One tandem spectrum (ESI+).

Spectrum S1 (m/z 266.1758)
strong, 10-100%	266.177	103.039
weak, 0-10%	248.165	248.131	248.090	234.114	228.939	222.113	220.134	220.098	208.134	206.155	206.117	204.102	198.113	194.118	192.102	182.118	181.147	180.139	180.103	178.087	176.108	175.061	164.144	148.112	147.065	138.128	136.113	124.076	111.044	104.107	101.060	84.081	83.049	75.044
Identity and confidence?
The ion is C15H24NO3+. Estimated probability 0.99. RT = 0.7 min.
Peak formulas, by exact mass: 266.177 C15H24NO3+ precursor | 248.165 C15H22NO2+ (H2O lost) | 222.113 C12H16NO3+ (C3H8 lost) | 220.134 C13H18NO2+ (C2H6O lost) | 206.155 C13H20NO+ (C2H4O2 lost) | 206.117 C12H16NO2+ (C3H8O lost) | 198.113 C10H16NO3+ (C5H8 lost) | 194.118 C11H16NO2+ (C4H8O lost) | 192.102 C11H14NO2+ (C4H10O lost) | 182.118 C10H16NO2+ (C5H8O lost) | 180.139 C11H18NO+ (C4H6O2 lost) | 180.103 C10H14NO2+ (C5H10O lost) | 176.108 C11H14NO+ (C4H10O2 lost) | 164.144 C11H18N+ | 148.112 C10H14N+ | 138.128 C9H16N+ | 136.113 C9H14N+ | 124.076 C7H10NO+ | 111.044 C6H7O2+ | 104.107 C5H14NO+ | 103.039 C4H7O3+ | 101.060 C5H9O2+ | 83.049 C5H7O+ | 75.044 C3H7O2+

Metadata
Source given for the study: environmental samples
Acquired on: Q Exactive
Preparation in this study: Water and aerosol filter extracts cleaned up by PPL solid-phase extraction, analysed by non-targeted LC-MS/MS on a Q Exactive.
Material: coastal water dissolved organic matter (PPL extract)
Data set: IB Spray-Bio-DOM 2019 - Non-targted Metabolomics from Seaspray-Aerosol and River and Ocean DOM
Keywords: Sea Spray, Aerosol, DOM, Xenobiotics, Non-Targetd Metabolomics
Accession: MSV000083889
